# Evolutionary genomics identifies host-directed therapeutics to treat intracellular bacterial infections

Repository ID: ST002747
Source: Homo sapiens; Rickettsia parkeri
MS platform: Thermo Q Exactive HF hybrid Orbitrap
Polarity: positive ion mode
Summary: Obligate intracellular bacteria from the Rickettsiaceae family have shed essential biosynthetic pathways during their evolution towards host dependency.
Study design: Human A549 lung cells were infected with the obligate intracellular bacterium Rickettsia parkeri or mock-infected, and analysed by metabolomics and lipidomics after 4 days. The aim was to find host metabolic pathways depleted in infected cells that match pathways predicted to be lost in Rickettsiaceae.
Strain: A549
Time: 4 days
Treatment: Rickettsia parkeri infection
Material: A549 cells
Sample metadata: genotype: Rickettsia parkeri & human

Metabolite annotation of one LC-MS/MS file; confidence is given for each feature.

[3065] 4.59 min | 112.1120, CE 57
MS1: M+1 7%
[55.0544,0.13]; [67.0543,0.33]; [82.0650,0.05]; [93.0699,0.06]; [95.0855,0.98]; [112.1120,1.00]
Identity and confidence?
Composition C7H14N+; not identified further.
Peak assignments: 112.1120: precursor | 95.0855: C7H11+ loss of NH3 | 82.0650: C5H8N+ loss of C2H6 | 67.0543: C5H7+ loss of C2H7N | 55.0544: C4H7+ loss of C3H7N

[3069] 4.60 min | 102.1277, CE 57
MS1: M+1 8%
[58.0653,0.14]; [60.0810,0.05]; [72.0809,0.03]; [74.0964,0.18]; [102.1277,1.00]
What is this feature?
Composition C6H16N+; not identified further. Likely class: Organonitrogen compounds.
Peak assignments: 102.1277: precursor | 74.0964: C4H12N+ loss of C2H4 | 72.0809: C4H10N+ loss of C2H6 | 60.0810: C3H10N+ loss of C3H6 | 58.0653: C3H8N+ loss of C3H8

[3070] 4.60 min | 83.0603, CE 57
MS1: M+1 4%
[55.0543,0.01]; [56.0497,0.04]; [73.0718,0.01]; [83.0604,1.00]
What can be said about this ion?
C4H7N2+; most likely C4H6N2 as [M+H]+. No structure assigned.
Candidates for C4H6N2 [M+H]+, with the chance of each: 31% Fomepizole, Cc1cn[nH]c1 | 6% 1-Methylimidazole, Cn1ccnc1 | 4% 4-methylimidazole, Cc1cnc[nH]1 | 59% other
Peak assignments: 83.0604: precursor | 56.0497: C3H6N+ loss of HCN

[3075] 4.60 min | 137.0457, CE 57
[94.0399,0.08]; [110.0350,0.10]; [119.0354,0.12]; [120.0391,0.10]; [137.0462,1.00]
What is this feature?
C5H5N4O+; most likely C5H4N4O as [M+H]+. No structure assigned.
Candidates for C5H4N4O [M+H]+, with the chance of each: 27% Hypoxanthine, Oc1ncnc2nc[nH]c12 | 3% Allopurinol, Oc1ncnc2n[nH]cc12 | 70% other
Peak assignments: 137.0462: precursor | 119.0354: C5H3N4+ loss of H2O | 110.0350: C4H4N3O+ loss of HCN | 94.0399: C4H4N3+ loss of HNCO

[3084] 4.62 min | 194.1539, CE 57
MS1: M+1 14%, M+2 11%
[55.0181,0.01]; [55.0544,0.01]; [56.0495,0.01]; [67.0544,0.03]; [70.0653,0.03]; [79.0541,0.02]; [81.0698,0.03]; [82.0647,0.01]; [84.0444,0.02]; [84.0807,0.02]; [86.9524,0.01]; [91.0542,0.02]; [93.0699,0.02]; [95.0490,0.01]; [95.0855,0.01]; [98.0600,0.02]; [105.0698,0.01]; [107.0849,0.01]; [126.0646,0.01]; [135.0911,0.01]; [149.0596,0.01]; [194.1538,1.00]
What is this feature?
C12H20NO+; most likely C12H19NO as [M+H]+. No structure assigned.
Candidates for C12H19NO [M+H]+, with the chance of each: 15% 1-azatricyclo[7.3.1.05,13]tridecan-2-one, O=C1CCC2CCCC3CCCN1C32 | 6% 4-methyl-9-azatricyclo[7.3.0.03,5]dodecan-8-one, CC1C2CCC(=O)N3CCCC3CC12 | 5% C=CCC1CCCC(=O)N2CCCC12 | 74% other
Peak assignments: 194.1538: precursor | 107.0849: C8H11+ loss of C4H9NO | 105.0698: C8H9+ loss of C4H11NO | 98.0600: C5H8NO+ loss of C7H12 | 95.0855: C7H11+ loss of C5H9NO | 95.0490: C6H7O+ loss of C6H13N | 93.0699: C7H9+ loss of C5H11NO | 91.0542: C7H7+ loss of C5H13NO | 84.0807: C5H10N+ loss of C7H10O | 84.0444: C4H6NO+ loss of C8H14 | 82.0647: C5H8N+ loss of C7H12O | 81.0698: C6H9+ loss of C6H11NO | 79.0541: C6H7+ loss of C6H13NO | 70.0653: C4H8N+ loss of C8H12O | 67.0544: C5H7+ loss of C7H13NO | 56.0495: C3H6N+ loss of C9H14O | 55.0544: C4H7+ loss of C8H13NO | 55.0181: C3H3O+ loss of C9H17N

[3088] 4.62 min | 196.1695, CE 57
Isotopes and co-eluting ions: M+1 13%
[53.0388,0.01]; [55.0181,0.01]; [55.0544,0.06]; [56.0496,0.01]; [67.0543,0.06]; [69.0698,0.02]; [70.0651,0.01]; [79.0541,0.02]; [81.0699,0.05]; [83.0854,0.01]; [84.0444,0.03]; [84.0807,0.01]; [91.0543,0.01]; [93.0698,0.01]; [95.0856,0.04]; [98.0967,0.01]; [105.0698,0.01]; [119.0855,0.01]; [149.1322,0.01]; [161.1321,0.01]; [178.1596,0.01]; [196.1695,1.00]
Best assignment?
C12H22NO+; most likely C12H21NO as [M+H]+. No structure assigned.
Candidates for C12H21NO [M+H]+, with the chance of each: 16% 5-[(E)-oct-1-enyl]pyrrolidin-2-one, CCCCCCC=CC1CCC(=O)N1 | 84% other
Peak assignments: 196.1695: precursor | 178.1596: C12H20N+ loss of H2O | 161.1321: C12H17+ loss of H2O + NH3 | 149.1322: C11H17+ loss of CH5NO | 119.0855: C9H11+ loss of C3H11NO | 105.0698: C8H9+ loss of C4H13NO | 98.0967: C6H12N+ loss of C6H10O | 95.0856: C7H11+ loss of C5H11NO | 93.0698: C7H9+ loss of C5H13NO | 91.0543: C7H7+ loss of C5H15NO | 84.0807: C5H10N+ loss of C7H12O | 84.0444: C4H6NO+ loss of C8H16 | 83.0854: C6H11+ loss of C6H11NO | 81.0699: C6H9+ loss of C6H13NO | 79.0541: C6H7+ loss of C6H15NO | 70.0651: C4H8N+ loss of C8H14O | 69.0698: C5H9+ loss of C7H13NO | 67.0543: C5H7+ loss of C7H15NO | 56.0496: C3H6N+ loss of C9H16O | 55.0544: C4H7+ loss of C8H15NO | 55.0181: C3H3O+ loss of C9H19N | 53.0388: C4H5+ loss of C8H17NO

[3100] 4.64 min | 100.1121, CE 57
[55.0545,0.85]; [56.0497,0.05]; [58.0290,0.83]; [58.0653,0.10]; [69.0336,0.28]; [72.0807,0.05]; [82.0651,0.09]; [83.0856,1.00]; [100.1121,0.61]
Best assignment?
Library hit: Cyclohexylamine; C6H13N; [M+H]+; NC1CCCCC1. Belongs to Organonitrogen compounds.
Peak assignments: 100.1121: precursor | 83.0856: C6H11+ loss of NH3 | 55.0545: C4H7+ loss of C2H7N

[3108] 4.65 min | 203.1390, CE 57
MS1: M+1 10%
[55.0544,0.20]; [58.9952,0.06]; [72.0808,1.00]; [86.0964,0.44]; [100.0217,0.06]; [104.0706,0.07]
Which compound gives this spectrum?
Composition C9H19N2O3+; not identified further. Likely class: Carboxylic acids and derivatives.
Peak assignments: 104.0706: C4H10NO2+ loss of C5H9NO | 86.0964: C5H12N+ loss of C4H7NO3 | 72.0808: C4H10N+ loss of C5H9NO3 | 55.0544: C4H7+ loss of C5H12N2O3

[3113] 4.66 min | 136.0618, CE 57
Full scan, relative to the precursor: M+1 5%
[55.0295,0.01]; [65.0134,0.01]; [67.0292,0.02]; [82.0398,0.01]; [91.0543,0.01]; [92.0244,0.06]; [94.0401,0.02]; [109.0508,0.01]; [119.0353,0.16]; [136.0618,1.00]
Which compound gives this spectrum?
Composition C5H6N5+; not identified further. Likely class: Imidazopyrimidines. Possibly formed in the source.
Peak assignments: 136.0618: precursor | 119.0353: C5H3N4+ loss of NH3 | 109.0508: C4H5N4+ loss of HCN | 94.0401: C4H4N3+ loss of CH2N2 | 92.0244: C4H2N3+ loss of CH4N2 | 82.0398: C3H4N3+ loss of C2H2N2 | 67.0292: C3H3N2+ loss of C2H3N3 | 65.0134: C3HN2+ loss of C2H5N3 | 55.0295: C2H3N2+ loss of C3H3N3

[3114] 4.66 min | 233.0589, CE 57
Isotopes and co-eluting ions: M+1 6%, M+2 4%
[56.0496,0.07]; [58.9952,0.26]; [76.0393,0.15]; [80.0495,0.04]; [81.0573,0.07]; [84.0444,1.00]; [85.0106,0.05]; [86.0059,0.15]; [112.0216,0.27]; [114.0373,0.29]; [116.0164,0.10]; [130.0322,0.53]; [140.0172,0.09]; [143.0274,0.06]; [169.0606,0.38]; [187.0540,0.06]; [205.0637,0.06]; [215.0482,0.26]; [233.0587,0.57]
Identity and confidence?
Composition C8H13N2O4S+; not identified further. Likely class: Carboxylic acids and derivatives.
Peak assignments: 233.0587: precursor | 215.0482: C8H11N2O3S+ loss of H2O | 205.0637: C7H13N2O3S+ loss of CO | 187.0540: C7H11N2O2S+ loss of CH2O2 | 169.0606: C7H9N2O3+ loss of CH4OS | 143.0274: C5H7N2OS+ loss of C3H6O3 | 140.0172: C6H6NOS+ loss of C2H7NO3 | 130.0322: C5H8NOS+ loss of C3H5NO3 | 116.0164: C4H6NOS+ loss of C4H7NO3 | 114.0373: C5H8NS+ loss of C3H5NO4 | 112.0216: C5H6NS+ loss of C3H7NO4 | 86.0059: C3H4NS+ loss of C5H9NO4 | 85.0106: C4H5S+ loss of C4H8N2O4 | 84.0444: C4H6NO+ loss of C4H7NO3S | 80.0495: C5H6N+ loss of C3H7NO4S | 76.0393: C2H6NO2+ loss of C6H7NO2S | 58.9952: C2H3S+ loss of C6H10N2O4 | 56.0496: C3H6N+ loss of C5H7NO4S

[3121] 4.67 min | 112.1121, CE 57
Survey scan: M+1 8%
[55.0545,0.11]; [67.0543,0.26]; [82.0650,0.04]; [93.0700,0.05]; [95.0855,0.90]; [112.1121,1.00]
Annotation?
Composition C7H14N+; not identified further.
Peak assignments: 112.1121: precursor | 95.0855: C7H11+ loss of NH3 | 82.0650: C5H8N+ loss of C2H6 | 67.0543: C5H7+ loss of C2H7N | 55.0545: C4H7+ loss of C3H7N

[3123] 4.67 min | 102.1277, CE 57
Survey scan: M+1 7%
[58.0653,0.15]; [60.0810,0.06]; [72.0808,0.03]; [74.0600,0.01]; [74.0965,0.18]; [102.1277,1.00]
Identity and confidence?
Composition C6H16N+; not identified further. Likely class: Organonitrogen compounds.
Peak assignments: 102.1277: precursor | 74.0965: C4H12N+ loss of C2H4 | 72.0808: C4H10N+ loss of C2H6 | 60.0810: C3H10N+ loss of C3H6 | 58.0653: C3H8N+ loss of C3H8

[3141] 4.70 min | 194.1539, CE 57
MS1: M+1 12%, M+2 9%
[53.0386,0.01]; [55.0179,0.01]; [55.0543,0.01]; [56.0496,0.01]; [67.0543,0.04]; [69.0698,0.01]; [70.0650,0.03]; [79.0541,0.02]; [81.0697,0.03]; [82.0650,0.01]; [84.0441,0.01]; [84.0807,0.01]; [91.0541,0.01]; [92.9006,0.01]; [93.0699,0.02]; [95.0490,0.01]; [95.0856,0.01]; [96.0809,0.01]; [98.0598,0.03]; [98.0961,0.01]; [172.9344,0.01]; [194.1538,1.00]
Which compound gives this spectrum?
C12H20NO+; most likely C12H19NO as [M+H]+. No structure assigned.
Candidates for C12H19NO [M+H]+, with the chance of each: 15% 1-azatricyclo[7.3.1.05,13]tridecan-2-one, O=C1CCC2CCCC3CCCN1C32 | 6% 4-methyl-9-azatricyclo[7.3.0.03,5]dodecan-8-one, CC1C2CCC(=O)N3CCCC3CC12 | 5% C=CCC1CCCC(=O)N2CCCC12 | 74% other
Peak assignments: 194.1538: precursor | 98.0961: C6H12N+ loss of C6H8O | 98.0598: C5H8NO+ loss of C7H12 | 96.0809: C6H10N+ loss of C6H10O | 95.0856: C7H11+ loss of C5H9NO | 95.0490: C6H7O+ loss of C6H13N | 93.0699: C7H9+ loss of C5H11NO | 91.0541: C7H7+ loss of C5H13NO | 84.0807: C5H10N+ loss of C7H10O | 84.0441: C4H6NO+ loss of C8H14 | 82.0650: C5H8N+ loss of C7H12O | 81.0697: C6H9+ loss of C6H11NO | 79.0541: C6H7+ loss of C6H13NO | 70.0650: C4H8N+ loss of C8H12O | 69.0698: C5H9+ loss of C7H11NO | 67.0543: C5H7+ loss of C7H13NO | 56.0496: C3H6N+ loss of C9H14O | 55.0543: C4H7+ loss of C8H13NO | 55.0179: C3H3O+ loss of C9H17N | 53.0386: C4H5+ loss of C8H15NO

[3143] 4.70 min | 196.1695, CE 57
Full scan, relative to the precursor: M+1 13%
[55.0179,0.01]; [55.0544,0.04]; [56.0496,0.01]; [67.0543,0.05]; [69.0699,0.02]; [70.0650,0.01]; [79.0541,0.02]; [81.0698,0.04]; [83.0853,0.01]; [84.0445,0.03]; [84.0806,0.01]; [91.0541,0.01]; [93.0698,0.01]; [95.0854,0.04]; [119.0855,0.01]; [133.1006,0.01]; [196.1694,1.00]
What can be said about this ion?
C12H22NO+; most likely C12H21NO as [M+H]+. No structure assigned.
Candidates for C12H21NO [M+H]+, with the chance of each: 17% 5-[(E)-oct-1-enyl]pyrrolidin-2-one, CCCCCCC=CC1CCC(=O)N1 | 83% other
Peak assignments: 196.1694: precursor | 133.1006: C10H13+ loss of C2H9NO | 119.0855: C9H11+ loss of C3H11NO | 95.0854: C7H11+ loss of C5H11NO | 93.0698: C7H9+ loss of C5H13NO | 91.0541: C7H7+ loss of C5H15NO | 84.0806: C5H10N+ loss of C7H12O | 84.0445: C4H6NO+ loss of C8H16 | 83.0853: C6H11+ loss of C6H11NO | 81.0698: C6H9+ loss of C6H13NO | 79.0541: C6H7+ loss of C6H15NO | 70.0650: C4H8N+ loss of C8H14O | 69.0699: C5H9+ loss of C7H13NO | 67.0543: C5H7+ loss of C7H15NO | 56.0496: C3H6N+ loss of C9H16O | 55.0544: C4H7+ loss of C8H15NO | 55.0179: C3H3O+ loss of C9H19N

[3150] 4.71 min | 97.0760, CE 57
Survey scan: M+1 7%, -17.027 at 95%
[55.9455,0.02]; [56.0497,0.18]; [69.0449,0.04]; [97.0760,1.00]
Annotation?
Composition C5H9N2+; not identified further. Likely class: Azoles.
Peak assignments: 97.0760: precursor | 69.0449: C3H5N2+ loss of C2H4 | 56.0497: C3H6N+ loss of C2H3N

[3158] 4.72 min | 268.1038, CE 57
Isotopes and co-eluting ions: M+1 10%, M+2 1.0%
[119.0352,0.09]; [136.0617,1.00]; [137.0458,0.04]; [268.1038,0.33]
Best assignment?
Adenosine, C10H13N5O4, [M+H]+, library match (level 2). SMILES Nc1ncnc2c1ncn2C1OC(CO)C(O)C1O. Class: Purine nucleosides.
Peak assignments: 268.1038: precursor | 137.0458: C5H5N4O+ loss of C5H9NO3 | 136.0617: C5H6N5+ protonated adenine | 119.0352: C5H3N4+ loss of C5H11NO4

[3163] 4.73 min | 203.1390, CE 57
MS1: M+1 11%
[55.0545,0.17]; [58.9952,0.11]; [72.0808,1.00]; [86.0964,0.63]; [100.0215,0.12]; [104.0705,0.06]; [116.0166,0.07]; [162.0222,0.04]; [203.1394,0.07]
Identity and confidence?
Composition C9H19N2O3+; not identified further. Likely class: Carboxylic acids and derivatives.
Peak assignments: 203.1394: precursor | 104.0705: C4H10NO2+ loss of C5H9NO | 86.0964: C5H12N+ loss of C4H7NO3 | 72.0808: C4H10N+ loss of C5H9NO3 | 55.0545: C4H7+ loss of C5H12N2O3

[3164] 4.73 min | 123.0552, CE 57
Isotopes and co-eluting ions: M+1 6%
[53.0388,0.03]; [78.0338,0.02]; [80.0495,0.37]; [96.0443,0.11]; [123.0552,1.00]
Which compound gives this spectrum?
Neutral formula C6H6N2O ([M+H]+); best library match Nicotinamide, SMILES N=C(O)c1cccnc1. (Organoheterocyclic compounds > Pyridines and derivatives).
Peak assignments: 123.0552: precursor | 96.0443: C5H6NO+ loss of HCN | 80.0495: C5H6N+ loss of HNCO | 78.0338: C5H4N+ loss of CH3NO | 53.0388: C4H5+ loss of C2H2N2O

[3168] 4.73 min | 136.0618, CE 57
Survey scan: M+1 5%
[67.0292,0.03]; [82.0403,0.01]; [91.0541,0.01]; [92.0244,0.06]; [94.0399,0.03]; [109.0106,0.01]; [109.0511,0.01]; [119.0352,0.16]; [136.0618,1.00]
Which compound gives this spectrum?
Composition C5H6N5+; not identified further. Likely class: Imidazopyrimidines. Possibly formed in the source.
Peak assignments: 136.0618: precursor | 119.0352: C5H3N4+ loss of NH3 | 109.0511: C4H5N4+ loss of HCN | 94.0399: C4H4N3+ loss of CH2N2 | 92.0244: C4H2N3+ loss of CH4N2 | 82.0403: C3H4N3+ loss of C2H2N2 | 67.0292: C3H3N2+ loss of C2H3N3

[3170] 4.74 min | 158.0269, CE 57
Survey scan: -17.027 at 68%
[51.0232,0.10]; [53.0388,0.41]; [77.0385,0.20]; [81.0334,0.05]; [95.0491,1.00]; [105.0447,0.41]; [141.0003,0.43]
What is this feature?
[M+H]+, C6H7NO2S, N=S(=O)(O)c1ccccc1, Benzenesulfonamide [level 2].
Peak assignments: 141.0003: C6H5O2S+ loss of NH3 | 95.0491: C6H7O+ loss of HNOS | 81.0334: C5H5O+ loss of CH3NOS | 77.0385: C6H5+ phenyl | 53.0388: C4H5+ loss of C2H3NO2S | 51.0232: C4H3+ loss of C2H5NO2S

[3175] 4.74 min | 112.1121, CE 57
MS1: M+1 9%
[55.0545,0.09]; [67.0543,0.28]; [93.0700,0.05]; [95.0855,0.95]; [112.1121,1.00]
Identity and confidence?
Composition C7H14N+; not identified further.
Peak assignments: 112.1121: precursor | 95.0855: C7H11+ loss of NH3 | 67.0543: C5H7+ loss of C2H7N | 55.0545: C4H7+ loss of C3H7N

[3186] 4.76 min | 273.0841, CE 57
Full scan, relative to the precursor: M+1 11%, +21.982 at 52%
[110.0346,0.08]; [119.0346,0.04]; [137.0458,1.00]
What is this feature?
Composition C10H9N8O2+; not identified further. Likely class: Imidazopyrimidines.
Peak assignments: 137.0458: C5H5N4O+ loss of C5H4N4O | 119.0346: C5H3N4+ loss of C5H6N4O2 | 110.0346: C4H4N3O+ loss of C6H5N5O

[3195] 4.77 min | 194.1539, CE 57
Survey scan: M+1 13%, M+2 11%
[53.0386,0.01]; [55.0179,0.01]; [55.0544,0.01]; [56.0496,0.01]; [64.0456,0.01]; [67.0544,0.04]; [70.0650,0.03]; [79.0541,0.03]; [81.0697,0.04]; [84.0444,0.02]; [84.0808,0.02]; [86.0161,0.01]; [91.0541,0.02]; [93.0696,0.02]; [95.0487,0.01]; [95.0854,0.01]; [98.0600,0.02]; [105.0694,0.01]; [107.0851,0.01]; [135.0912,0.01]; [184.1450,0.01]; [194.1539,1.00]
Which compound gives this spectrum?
C12H20NO+; most likely C12H19NO as [M+H]+. No structure assigned.
Candidates for C12H19NO [M+H]+, with the chance of each: 15% 1-azatricyclo[7.3.1.05,13]tridecan-2-one, O=C1CCC2CCCC3CCCN1C32 | 6% 4-methyl-9-azatricyclo[7.3.0.03,5]dodecan-8-one, CC1C2CCC(=O)N3CCCC3CC12 | 5% C=CCC1CCCC(=O)N2CCCC12 | 74% other
Peak assignments: 194.1539: precursor | 107.0851: C8H11+ loss of C4H9NO | 105.0694: C8H9+ loss of C4H11NO | 98.0600: C5H8NO+ loss of C7H12 | 95.0854: C7H11+ loss of C5H9NO | 95.0487: C6H7O+ loss of C6H13N | 93.0696: C7H9+ loss of C5H11NO | 91.0541: C7H7+ loss of C5H13NO | 84.0808: C5H10N+ loss of C7H10O | 84.0444: C4H6NO+ loss of C8H14 | 81.0697: C6H9+ loss of C6H11NO | 79.0541: C6H7+ loss of C6H13NO | 70.0650: C4H8N+ loss of C8H12O | 67.0544: C5H7+ loss of C7H13NO | 56.0496: C3H6N+ loss of C9H14O | 55.0544: C4H7+ loss of C8H13NO | 55.0179: C3H3O+ loss of C9H17N | 53.0386: C4H5+ loss of C8H15NO

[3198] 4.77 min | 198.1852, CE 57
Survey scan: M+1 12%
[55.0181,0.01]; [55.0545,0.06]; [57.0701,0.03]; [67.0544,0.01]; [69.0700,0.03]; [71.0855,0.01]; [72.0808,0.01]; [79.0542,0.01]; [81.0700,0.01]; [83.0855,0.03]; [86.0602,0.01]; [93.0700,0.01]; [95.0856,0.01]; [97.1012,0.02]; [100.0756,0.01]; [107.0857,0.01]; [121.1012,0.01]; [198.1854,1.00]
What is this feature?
[M+H]+, C12H23NO, C1CCCCCCC(=O)NCCCC1, Azacyclotridecan-2-one [level 2] Ambiguous: N-Octyl-2-pyrrolidone (CCCCCCCCN1CCCC1=O) fits too.
Peak assignments: 198.1854: precursor | 121.1012: C9H13+ loss of C3H11NO | 107.0857: C8H11+ loss of C4H13NO | 100.0756: C5H10NO+ loss of C7H14 | 97.1012: C7H13+ loss of C5H11NO | 95.0856: C7H11+ loss of C5H13NO | 93.0700: C7H9+ loss of C5H15NO | 86.0602: C4H8NO+ loss of C8H16 | 83.0855: C6H11+ loss of C6H13NO | 81.0700: C6H9+ loss of C6H15NO | 79.0542: C6H7+ loss of C6H17NO | 72.0808: C4H10N+ loss of C8H14O | 71.0855: C5H11+ loss of C7H13NO | 69.0700: C5H9+ loss of C7H15NO | 67.0544: C5H7+ loss of C7H17NO | 57.0701: C4H9+ loss of C8H15NO | 55.0545: C4H7+ loss of C8H17NO

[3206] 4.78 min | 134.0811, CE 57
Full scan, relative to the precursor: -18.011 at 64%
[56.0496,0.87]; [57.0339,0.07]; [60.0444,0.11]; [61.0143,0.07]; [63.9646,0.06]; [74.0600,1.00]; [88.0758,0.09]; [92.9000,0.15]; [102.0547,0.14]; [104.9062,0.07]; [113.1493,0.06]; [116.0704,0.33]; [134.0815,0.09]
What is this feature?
C5H12NO3+; most likely C5H11NO3 as [M+H]+. No structure assigned. Likely class: Carboxylic acids and derivatives.
Candidates for C5H11NO3 [M+H]+, with the chance of each: 13% methyl (2S)-2-amino-4-hydroxybutanoate, COC(=O)C(N)CCO (in silico) | 5% methyl (2S,3S)-2-amino-3-hydroxybutanoate, COC(=O)C(N)C(C)O | 82% other
Peak assignments: 134.0815: precursor | 116.0704: C5H10NO2+ loss of H2O | 102.0547: C4H8NO2+ loss of CH4O | 88.0758: C4H10NO+ loss of CH2O2 | 74.0600: C3H8NO+ loss of C2H4O2 | 60.0444: C2H6NO+ loss of C3H6O2 | 57.0339: C3H5O+ loss of C2H7NO2 | 56.0496: C3H6N+ loss of C2H6O3
